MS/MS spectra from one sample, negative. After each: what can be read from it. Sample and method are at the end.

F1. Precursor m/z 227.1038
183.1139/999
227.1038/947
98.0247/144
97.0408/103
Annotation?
Likely formula C10H16N2O4 ([M-H]-, ion C10H15N2O4-). Estimated probability 0.91.
Peak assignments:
97.0408 = C4H5N2O-
98.0247 = C4H4NO2-
183.1139 = C9H15N2O2- (CO2 lost)
227.1038 = C10H15N2O4- (precursor)

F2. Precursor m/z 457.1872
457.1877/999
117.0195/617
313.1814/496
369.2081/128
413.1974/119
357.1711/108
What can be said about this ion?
Composition C25H29O8-; not identified further. Estimated probability 0.98.
Peak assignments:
117.0195 = C4H5O4-
313.1814 = C20H25O3-
357.1711 = C21H25O5-
369.2081 = C23H29O4- (C2O4 lost)
413.1974 = C24H29O6- (CO2 lost)
457.1877 = C25H29O8- (precursor)

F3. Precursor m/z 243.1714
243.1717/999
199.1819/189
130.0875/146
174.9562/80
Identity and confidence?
Likely formula C12H24N2O3 ([M-H]-, ion C12H23N2O3-). Estimated probability 0.97.
Chance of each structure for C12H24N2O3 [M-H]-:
H-Leu-Ile-OH, CCC(C)C(NC(=O)C(N)CC(C)C)C(=O)O (28%)
Leucylleucine, CC(C)CC(N)C(=O)NC(CC(C)C)C(=O)O (10%)
H-Ile-Leu-OH, CCC(C)C(N)C(=O)NC(CC(C)C)C(=O)O (4%)
CCCNC(C)C(=O)NC(C(=O)O)C(C)CC (in silico) (3%)
not listed (55%)
Peak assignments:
130.0875 = C6H12NO2-
199.1819 = C11H23N2O- (CO2 lost)
243.1717 = C12H23N2O3- (precursor)

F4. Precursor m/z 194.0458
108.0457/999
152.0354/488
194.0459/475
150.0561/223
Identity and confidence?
Likely formula C9H9NO4 ([M-H]-, ion C9H8NO4-). Class: Benzene and substituted derivatives. Estimated probability 1.00.
Chance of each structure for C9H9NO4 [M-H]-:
4-acetamido-3-hydroxybenzoic acid, CC(=O)Nc1ccc(C(=O)O)cc1O (10%)
3-Acetamido-4-hydroxybenzoic acid, CC(=O)Nc1cc(C(=O)O)ccc1O (4%)
not listed (86%)
Peak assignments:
108.0457 = C6H6NO- (C3H2O3 lost)
150.0561 = C8H8NO2- (CO2 lost)
152.0354 = C7H6NO3- (C2H2O lost)
194.0459 = C9H8NO4- (precursor)

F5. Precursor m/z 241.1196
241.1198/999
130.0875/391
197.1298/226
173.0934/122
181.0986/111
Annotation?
Composition C11H17N2O4-; not identified further. Estimated probability 0.99.
Peak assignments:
130.0875 = C6H12NO2-
173.0934 = C7H13N2O3- (C4H4O lost)
181.0986 = C9H13N2O2- (C2H4O2 lost)
197.1298 = C10H17N2O2- (CO2 lost)
241.1198 = C11H17N2O4- (precursor)

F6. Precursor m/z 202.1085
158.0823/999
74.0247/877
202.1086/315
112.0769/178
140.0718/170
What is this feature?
Likely formula C9H17NO4 ([M-H]-, ion C9H16NO4-). Estimated probability 1.00.
Chance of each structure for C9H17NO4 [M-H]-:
Thr-C5:0, CCCCC(=O)NC(C(=O)O)C(C)O (in silico) (9%)
3-hydroxy-2-(3-methylbutanoylamino)butanoic acid, CC(C)CC(=O)NC(C(=O)O)C(C)O (in silico) (6%)
not listed (85%)
Peak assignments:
74.0247 = C2H4NO2-
112.0769 = C6H10NO- (C3H6O3 lost)
140.0718 = C7H10NO2- (C2H6O2 lost)
158.0823 = C7H12NO3- (C2H4O lost)
202.1086 = C9H16NO4- (precursor)

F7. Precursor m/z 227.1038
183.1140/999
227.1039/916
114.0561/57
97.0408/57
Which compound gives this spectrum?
Likely formula C10H16N2O4 ([M-H]-, ion C10H15N2O4-). Estimated probability 1.00.
Chance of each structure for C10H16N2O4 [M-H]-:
CC(C)CC1NC(=O)C(CC(=O)O)NC1=O (14%)
2-(5-butan-2-yl-3,6-dioxopiperazin-2-yl)acetic acid, CCC(C)C1NC(=O)C(CC(=O)O)NC1=O (in silico) (8%)
not listed (78%)
Peak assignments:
97.0408 = C4H5N2O-
114.0561 = C5H8NO2-
183.1140 = C9H15N2O2- (CO2 lost)
227.1039 = C10H15N2O4- (precursor)

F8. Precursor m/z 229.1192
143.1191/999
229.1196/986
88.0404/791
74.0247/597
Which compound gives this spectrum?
Likely formula C10H18N2O4 ([M-H]-, ion C10H17N2O4-). Class: Carboxylic acids and derivatives. Estimated probability 1.00.
Chance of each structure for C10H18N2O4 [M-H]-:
2-[[(2S)-2-acetamido-4-methylpentanoyl]amino]acetic acid, CC(=O)NC(CC(C)C)C(=O)NCC(=O)O (22%)
2-[[(2S,3S)-2-acetamido-3-methylpentanoyl]amino]acetic acid, CCC(C)C(NC(C)=O)C(=O)NCC(=O)O (in silico) (3%)
not listed (75%)
Peak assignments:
74.0247 = C2H4NO2-
88.0404 = C3H6NO2-
143.1191 = C7H15N2O- (C3H2O3 lost)
229.1196 = C10H17N2O4- (precursor)

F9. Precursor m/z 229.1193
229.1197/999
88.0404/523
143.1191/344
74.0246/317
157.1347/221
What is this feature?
Likely formula C10H18N2O4 ([M-H]-, ion C10H17N2O4-). Estimated probability 1.00.
Chance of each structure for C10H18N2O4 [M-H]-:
2-[[(2S)-2-acetamido-4-methylpentanoyl]amino]acetic acid, CC(=O)NC(CC(C)C)C(=O)NCC(=O)O (22%)
2-[[(2S,3S)-2-acetamido-3-methylpentanoyl]amino]acetic acid, CCC(C)C(NC(C)=O)C(=O)NCC(=O)O (in silico) (3%)
not listed (75%)
Peak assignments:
74.0246 = C2H4NO2-
88.0404 = C3H6NO2-
143.1191 = C7H15N2O- (C3H2O3 lost)
157.1347 = C8H17N2O- (C2O3 lost)
229.1197 = C10H17N2O4- (precursor)

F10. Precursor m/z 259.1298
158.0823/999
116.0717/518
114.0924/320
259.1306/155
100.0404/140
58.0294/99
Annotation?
Likely formula C11H20N2O5 ([M-H]-, ion C11H19N2O5-). Estimated probability 0.98.
Peak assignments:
58.0294 = C2H4NO-
100.0404 = C4H6NO2-
114.0924 = C6H12NO-
116.0717 = C5H10NO2-
158.0823 = C7H12NO3-
259.1306 = C11H19N2O5- (precursor)

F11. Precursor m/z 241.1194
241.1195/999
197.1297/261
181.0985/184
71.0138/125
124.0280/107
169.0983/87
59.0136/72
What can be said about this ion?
Composition C11H17N2O4-; not identified further. Estimated probability 1.00.
Peak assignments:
59.0136 = C2H3O2-
71.0138 = C3H3O2-
124.0280 = C5H4N2O2-•
169.0983 = C8H13N2O2- (C3H4O2 lost)
181.0985 = C9H13N2O2- (C2H4O2 lost)
197.1297 = C10H17N2O2- (CO2 lost)
241.1195 = C11H17N2O4- (precursor)

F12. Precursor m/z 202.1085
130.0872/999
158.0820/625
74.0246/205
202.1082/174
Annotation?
Likely formula C9H17NO4 ([M-H]-, ion C9H16NO4-). Class: Carboxylic acids and derivatives. Estimated probability 0.93.
Chance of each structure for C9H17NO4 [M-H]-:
Thr-C5:0, CCCCC(=O)NC(C(=O)O)C(C)O (in silico) (7%)
N-Lactoyl-leucine (N-Lac-Leu), CC(C)CC(NC(=O)C(C)O)C(=O)O (6%)
not listed (87%)
Peak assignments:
74.0246 = C2H4NO2-
130.0872 = C6H12NO2- (C3H4O2 lost)
158.0820 = C7H12NO3- (C2H4O lost)
202.1082 = C9H16NO4- (precursor)

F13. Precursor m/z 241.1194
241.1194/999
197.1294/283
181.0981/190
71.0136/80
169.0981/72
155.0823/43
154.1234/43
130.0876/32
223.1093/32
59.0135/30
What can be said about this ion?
Composition C11H17N2O4-; not identified further. Estimated probability 1.00.
Peak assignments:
59.0135 = C2H3O2-
71.0136 = C3H3O2-
130.0876 = C6H12NO2-
154.1234 = C9H16NO- (C2HNO3 lost)
155.0823 = C7H11N2O2- (C4H6O2 lost)
169.0981 = C8H13N2O2- (C3H4O2 lost)
181.0981 = C9H13N2O2- (C2H4O2 lost)
197.1294 = C10H17N2O2- (CO2 lost)
223.1093 = C11H15N2O3- (H2O lost)
241.1194 = C11H17N2O4- (precursor)

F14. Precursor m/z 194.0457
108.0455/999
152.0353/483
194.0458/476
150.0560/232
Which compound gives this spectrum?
Likely formula C9H9NO4 ([M-H]-, ion C9H8NO4-). Class: Benzene and substituted derivatives. Estimated probability 1.00.
Chance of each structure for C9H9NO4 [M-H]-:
4-acetamido-3-hydroxybenzoic acid, CC(=O)Nc1ccc(C(=O)O)cc1O (10%)
3-Acetamido-4-hydroxybenzoic acid, CC(=O)Nc1cc(C(=O)O)ccc1O (4%)
not listed (86%)
Peak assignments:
108.0455 = C6H6NO- (C3H2O3 lost)
150.0560 = C8H8NO2- (CO2 lost)
152.0353 = C7H6NO3- (C2H2O lost)
194.0458 = C9H8NO4- (precursor)

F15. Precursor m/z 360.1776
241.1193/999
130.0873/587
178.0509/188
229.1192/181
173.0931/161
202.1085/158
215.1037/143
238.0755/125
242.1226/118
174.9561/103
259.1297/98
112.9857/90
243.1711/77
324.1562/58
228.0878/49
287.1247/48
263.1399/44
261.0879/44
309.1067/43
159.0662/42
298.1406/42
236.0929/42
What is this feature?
Likely formula C15H27N3O7 ([M-H]-, ion C15H26N3O7-). Estimated probability 0.71.
Chance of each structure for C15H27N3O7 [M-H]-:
Thr-Glu-Ile, CCC(C)C(NC(=O)C(CCC(=O)O)NC(=O)C(N)C(C)O)C(=O)O (19%)
Thr-Glu-Leu, CC(C)CC(NC(=O)C(CCC(=O)O)NC(=O)C(N)C(C)O)C(=O)O (13%)
not listed (68%)
Peak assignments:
130.0873 = C6H12NO2-
159.0662 = C7H11O4-
173.0931 = C7H13N2O3-
178.0509 = C9H8NO3-
202.1085 = C9H16NO4-
215.1037 = C9H15N2O4-
228.0878 = C10H14NO5-
229.1192 = C10H17N2O4-
236.0929 = C12H14NO4-
241.1193 = C11H17N2O4-
243.1711 = C12H23N2O3-
259.1297 = C11H19N2O5-
261.0879 = C13H13N2O4- (C2H13NO3 lost)
263.1399 = C14H19N2O3- (CH7NO4 lost)
287.1247 = C12H19N2O6- (C3H7NO lost)
298.1406 = C13H20N3O5- (C2H6O2 lost)
324.1562 = C15H22N3O5- (2 H2O lost)

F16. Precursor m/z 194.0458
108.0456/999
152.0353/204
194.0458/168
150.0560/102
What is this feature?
Likely formula C9H9NO4 ([M-H]-, ion C9H8NO4-). Class: Benzene and substituted derivatives. Estimated probability 1.00.
Chance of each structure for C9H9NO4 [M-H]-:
4-acetamido-3-hydroxybenzoic acid, CC(=O)Nc1ccc(C(=O)O)cc1O (10%)
3-Acetamido-4-hydroxybenzoic acid, CC(=O)Nc1cc(C(=O)O)ccc1O (4%)
not listed (86%)
Peak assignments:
108.0456 = C6H6NO- (C3H2O3 lost)
150.0560 = C8H8NO2- (CO2 lost)
152.0353 = C7H6NO3- (C2H2O lost)
194.0458 = C9H8NO4- (precursor)

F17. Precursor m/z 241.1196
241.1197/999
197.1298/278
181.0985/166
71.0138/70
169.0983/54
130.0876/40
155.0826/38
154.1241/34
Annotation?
Composition C11H17N2O4-; not identified further. Estimated probability 1.00.
Peak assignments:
71.0138 = C3H3O2-
130.0876 = C6H12NO2-
154.1241 = C9H16NO- (C2HNO3 lost)
155.0826 = C7H11N2O2- (C4H6O2 lost)
169.0983 = C8H13N2O2- (C3H4O2 lost)
181.0985 = C9H13N2O2- (C2H4O2 lost)
197.1298 = C10H17N2O2- (CO2 lost)
241.1197 = C11H17N2O4- (precursor)

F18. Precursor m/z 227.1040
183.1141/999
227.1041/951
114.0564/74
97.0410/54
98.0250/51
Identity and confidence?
Likely formula C10H16N2O4 ([M-H]-, ion C10H15N2O4-). Class: Carboxylic acids and derivatives. Estimated probability 0.99.
Chance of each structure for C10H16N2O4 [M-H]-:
CC(C)CC1NC(=O)C(CC(=O)O)NC1=O (14%)
2-(5-butan-2-yl-3,6-dioxopiperazin-2-yl)acetic acid, CCC(C)C1NC(=O)C(CC(=O)O)NC1=O (in silico) (8%)
not listed (78%)
Peak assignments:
97.0410 = C4H5N2O-
98.0250 = C4H4NO2-
114.0564 = C5H8NO2-
183.1141 = C9H15N2O2- (CO2 lost)
227.1041 = C10H15N2O4- (precursor)

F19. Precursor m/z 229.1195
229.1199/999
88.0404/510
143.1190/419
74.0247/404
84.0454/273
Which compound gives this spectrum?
Likely formula C10H18N2O4 ([M-H]-, ion C10H17N2O4-). Estimated probability 0.99.
Chance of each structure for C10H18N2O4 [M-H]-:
2-[[(2S)-2-acetamido-4-methylpentanoyl]amino]acetic acid, CC(=O)NC(CC(C)C)C(=O)NCC(=O)O (24%)
not listed (76%)
Peak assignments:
74.0247 = C2H4NO2-
84.0454 = C4H6NO-
88.0404 = C3H6NO2-
143.1190 = C7H15N2O- (C3H2O3 lost)
229.1199 = C10H17N2O4- (precursor)

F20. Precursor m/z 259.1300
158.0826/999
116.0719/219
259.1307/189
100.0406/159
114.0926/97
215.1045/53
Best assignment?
Likely formula C11H20N2O5 ([M-H]-, ion C11H19N2O5-). Estimated probability 0.98.
Peak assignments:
100.0406 = C4H6NO2-
114.0926 = C6H12NO-
116.0719 = C5H10NO2-
158.0826 = C7H12NO3-
215.1045 = C9H15N2O4- (C2H4O lost)
259.1307 = C11H19N2O5- (precursor)

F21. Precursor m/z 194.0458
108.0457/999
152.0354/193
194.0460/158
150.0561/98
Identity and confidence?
Likely formula C9H9NO4 ([M-H]-, ion C9H8NO4-). Estimated probability 1.00.
Chance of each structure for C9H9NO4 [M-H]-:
4-acetamido-3-hydroxybenzoic acid, CC(=O)Nc1ccc(C(=O)O)cc1O (10%)
3-Acetamido-4-hydroxybenzoic acid, CC(=O)Nc1cc(C(=O)O)ccc1O (4%)
not listed (86%)
Peak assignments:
108.0457 = C6H6NO- (C3H2O3 lost)
150.0561 = C8H8NO2- (CO2 lost)
152.0354 = C7H6NO3- (C2H2O lost)
194.0460 = C9H8NO4- (precursor)

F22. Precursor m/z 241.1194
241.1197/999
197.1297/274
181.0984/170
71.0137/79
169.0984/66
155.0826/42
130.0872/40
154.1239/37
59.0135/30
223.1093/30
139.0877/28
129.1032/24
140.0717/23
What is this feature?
Composition C11H17N2O4-; not identified further. Estimated probability 1.00.
Peak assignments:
59.0135 = C2H3O2-
71.0137 = C3H3O2-
129.1032 = C6H13N2O-
130.0872 = C6H12NO2-
139.0877 = C7H11N2O-
140.0717 = C7H10NO2-
154.1239 = C9H16NO- (C2HNO3 lost)
155.0826 = C7H11N2O2- (C4H6O2 lost)
169.0984 = C8H13N2O2- (C3H4O2 lost)
181.0984 = C9H13N2O2- (C2H4O2 lost)
197.1297 = C10H17N2O2- (CO2 lost)
223.1093 = C11H15N2O3- (H2O lost)
241.1197 = C11H17N2O4- (precursor)

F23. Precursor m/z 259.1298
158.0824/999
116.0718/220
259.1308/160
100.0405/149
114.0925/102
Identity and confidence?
Likely formula C11H20N2O5 ([M-H]-, ion C11H19N2O5-). Estimated probability 0.98.
Peak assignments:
100.0405 = C4H6NO2-
114.0925 = C6H12NO-
116.0718 = C5H10NO2-
158.0824 = C7H12NO3-
259.1308 = C11H19N2O5- (precursor)

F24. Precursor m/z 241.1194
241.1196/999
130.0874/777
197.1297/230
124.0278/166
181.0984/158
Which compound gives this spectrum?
Composition C11H17N2O4-; not identified further. Estimated probability 1.00.
Peak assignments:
124.0278 = C5H4N2O2-•
130.0874 = C6H12NO2-
181.0984 = C9H13N2O2- (C2H4O2 lost)
197.1297 = C10H17N2O2- (CO2 lost)
241.1196 = C11H17N2O4- (precursor)

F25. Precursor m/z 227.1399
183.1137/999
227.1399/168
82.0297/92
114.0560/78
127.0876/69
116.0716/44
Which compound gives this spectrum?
Likely formula C11H20N2O3 ([M-H]-, ion C11H19N2O3-). Estimated probability 0.97.
Peak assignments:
82.0297 = C4H4NO-
114.0560 = C5H8NO2-
116.0716 = C5H10NO2-
127.0876 = C6H11N2O-
183.1137 = C9H15N2O2- (C2H4O lost)
227.1399 = C11H19N2O3- (precursor)
